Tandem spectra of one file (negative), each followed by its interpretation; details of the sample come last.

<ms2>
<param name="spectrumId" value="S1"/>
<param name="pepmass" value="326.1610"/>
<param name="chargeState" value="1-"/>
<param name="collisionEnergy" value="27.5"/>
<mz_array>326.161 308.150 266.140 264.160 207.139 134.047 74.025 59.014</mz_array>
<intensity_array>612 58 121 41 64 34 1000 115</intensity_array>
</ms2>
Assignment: Tentative composition C16H24NO6-. Class: Carboxylic acids and derivatives.
Peak formulas, by exact mass: m/z 59.014 C2H3O2- | m/z 74.025 C2H4NO2- | m/z 207.139 C13H19O2- (loss of C3H5NO4) | m/z 266.140 C14H20NO4- (loss of C2H4O2) | m/z 308.150 C16H22NO5- (loss of H2O) | m/z 326.161 C16H24NO6- (precursor)

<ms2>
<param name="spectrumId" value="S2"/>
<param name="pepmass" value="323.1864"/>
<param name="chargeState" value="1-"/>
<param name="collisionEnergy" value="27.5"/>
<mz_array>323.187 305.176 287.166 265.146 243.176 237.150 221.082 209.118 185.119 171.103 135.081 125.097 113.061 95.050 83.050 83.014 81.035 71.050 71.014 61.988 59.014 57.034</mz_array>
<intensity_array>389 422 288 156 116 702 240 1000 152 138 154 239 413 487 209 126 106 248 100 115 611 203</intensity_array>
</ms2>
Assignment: Ion formula C18H27O5-; adduct and structure open.
Peak formulas, by exact mass: m/z 57.034 C3H5O- | m/z 59.014 C2H3O2- | m/z 71.014 C3H3O2- | m/z 71.050 C4H7O- | m/z 81.035 C5H5O- | m/z 83.014 C4H3O2- | m/z 83.050 C5H7O- | m/z 95.050 C6H7O- | m/z 113.061 C6H9O2- | m/z 125.097 C8H13O- (loss of C10H14O4) | m/z 135.081 C9H11O- (loss of C9H16O4) | m/z 171.103 C9H15O3- (loss of C9H12O2) | m/z 185.119 C10H17O3- (loss of C8H10O2) | m/z 209.118 C12H17O3- (loss of C6H10O2) | m/z 221.082 C12H13O4- (loss of C6H14O) | m/z 237.150 C14H21O3- (loss of C4H6O2) | m/z 243.176 C17H23O- (loss of CH4O4) | m/z 265.146 C15H21O4- (loss of C3H6O) | m/z 287.166 C18H23O3- (loss of 2 H2O) | m/z 305.176 C18H25O4- (loss of H2O) | m/z 323.187 C18H27O5- (precursor)

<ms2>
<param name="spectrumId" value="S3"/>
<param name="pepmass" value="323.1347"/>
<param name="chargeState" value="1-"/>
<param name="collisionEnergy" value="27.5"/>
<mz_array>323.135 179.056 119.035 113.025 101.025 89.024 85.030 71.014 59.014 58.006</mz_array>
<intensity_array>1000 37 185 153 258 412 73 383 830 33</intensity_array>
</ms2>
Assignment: Ion C13H23O9-, likely [M-H]- of C13H24O9; structure open.
Peak formulas, by exact mass: m/z 59.014 C2H3O2- | m/z 71.014 C3H3O2- | m/z 85.030 C4H5O2- | m/z 89.024 C3H5O3- | m/z 101.025 C4H5O3- | m/z 113.025 C5H5O3- | m/z 119.035 C4H7O4- | m/z 179.056 C6H11O6- (loss of C7H12O3) | m/z 323.135 C13H23O9- (precursor)

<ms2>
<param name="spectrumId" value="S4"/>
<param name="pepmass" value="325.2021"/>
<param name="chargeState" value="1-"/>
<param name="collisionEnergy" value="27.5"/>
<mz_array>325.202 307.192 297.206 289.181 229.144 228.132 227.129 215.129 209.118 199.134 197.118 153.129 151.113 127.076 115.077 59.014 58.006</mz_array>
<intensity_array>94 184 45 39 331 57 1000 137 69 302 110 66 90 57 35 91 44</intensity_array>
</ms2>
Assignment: Ion C18H29O5-, likely [M-H]- of C18H30O5; structure open. Class: Fatty Acyls.
Peak formulas, by exact mass: m/z 59.014 C2H3O2- | m/z 127.076 C7H11O2- (loss of C11H18O3) | m/z 151.113 C10H15O- (loss of C8H14O4) | m/z 153.129 C10H17O- (loss of C8H12O4) | m/z 197.118 C11H17O3- (loss of C7H12O2) | m/z 199.134 C11H19O3- (loss of C7H10O2) | m/z 209.118 C12H17O3- (loss of C6H12O2) | m/z 215.129 C11H19O4- (loss of C7H10O) | m/z 227.129 C12H19O4- (loss of C6H10O) | m/z 229.144 C12H21O4- (loss of C6H8O) | m/z 307.192 C18H27O4- (loss of H2O) | m/z 325.202 C18H29O5- (precursor)

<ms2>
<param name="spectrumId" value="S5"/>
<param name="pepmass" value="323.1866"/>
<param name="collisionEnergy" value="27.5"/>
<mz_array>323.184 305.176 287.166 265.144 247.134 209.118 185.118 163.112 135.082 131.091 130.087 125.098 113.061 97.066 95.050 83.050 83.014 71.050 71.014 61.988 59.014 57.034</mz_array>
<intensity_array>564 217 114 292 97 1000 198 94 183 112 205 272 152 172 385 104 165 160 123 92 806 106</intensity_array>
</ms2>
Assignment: Unknown.

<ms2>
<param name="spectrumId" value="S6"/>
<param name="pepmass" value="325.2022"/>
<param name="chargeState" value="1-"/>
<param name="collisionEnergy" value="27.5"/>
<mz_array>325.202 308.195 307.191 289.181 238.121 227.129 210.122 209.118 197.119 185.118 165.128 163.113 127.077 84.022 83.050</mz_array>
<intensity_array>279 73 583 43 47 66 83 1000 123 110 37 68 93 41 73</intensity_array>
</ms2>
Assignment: Ion C18H29O5-, likely [M-H]- of C18H30O5; structure open.
Peak formulas, by exact mass: m/z 83.050 C5H7O- | m/z 127.077 C7H11O2- (loss of C11H18O3) | m/z 163.113 C11H15O- (loss of C7H14O4) | m/z 185.118 C10H17O3- (loss of C8H12O2) | m/z 197.119 C11H17O3- (loss of C7H12O2) | m/z 209.118 C12H17O3- (loss of C6H12O2) | m/z 227.129 C12H19O4- (loss of C6H10O) | m/z 289.181 C18H25O3- (loss of 2 H2O) | m/z 307.191 C18H27O4- (loss of H2O) | m/z 325.202 C18H29O5- (precursor)

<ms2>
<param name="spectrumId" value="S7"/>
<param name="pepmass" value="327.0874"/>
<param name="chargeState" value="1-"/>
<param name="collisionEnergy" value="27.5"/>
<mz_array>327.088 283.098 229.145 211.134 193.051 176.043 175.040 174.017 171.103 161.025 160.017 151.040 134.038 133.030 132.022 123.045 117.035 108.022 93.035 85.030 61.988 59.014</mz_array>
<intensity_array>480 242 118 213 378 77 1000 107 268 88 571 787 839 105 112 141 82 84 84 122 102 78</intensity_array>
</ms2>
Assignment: Ion formula C18H15O6-; adduct and structure open.
Peak formulas, by exact mass: m/z 59.014 C2H3O2- | m/z 85.030 C4H5O2- | m/z 93.035 C6H5O- | m/z 117.035 C8H5O- | m/z 123.045 C7H7O2- | m/z 133.030 C8H5O2- (loss of C10H10O4) | m/z 134.038 C8H6O2-• | m/z 151.040 C8H7O3- (loss of C10H8O3) | m/z 161.025 C9H5O3- (loss of C9H10O3) | m/z 174.017 C6H6O6-• | m/z 175.040 C10H7O3- (loss of C8H8O3) | m/z 193.051 C10H9O4- (loss of C8H6O2) | m/z 283.098 C17H15O4- (loss of CO2) | m/z 327.088 C18H15O6- (precursor)

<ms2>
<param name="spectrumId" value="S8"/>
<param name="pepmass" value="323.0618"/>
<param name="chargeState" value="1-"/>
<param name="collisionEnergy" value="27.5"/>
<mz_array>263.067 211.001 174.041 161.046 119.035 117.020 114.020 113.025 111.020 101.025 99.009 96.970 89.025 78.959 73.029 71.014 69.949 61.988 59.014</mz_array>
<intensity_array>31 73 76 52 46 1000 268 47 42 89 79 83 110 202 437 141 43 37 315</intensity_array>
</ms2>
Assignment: Ion C11H15O11-, likely [M-H]- of C11H16O11; structure open.
Peak formulas, by exact mass: m/z 59.014 C2H3O2- | m/z 71.014 C3H3O2- | m/z 73.029 C3H5O2- | m/z 89.025 C3H5O3- | m/z 99.009 C4H3O3- | m/z 101.025 C4H5O3- | m/z 113.025 C5H5O3- | m/z 117.020 C4H5O4- | m/z 119.035 C4H7O4- | m/z 161.046 C6H9O5- (loss of C5H6O6)

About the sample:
Source given for the study: Coriandrum sativum
MS platform: Q Exactive
Dataset: Reference metabolome of Coriandrum sativum, several tissues, redundant spectra removed
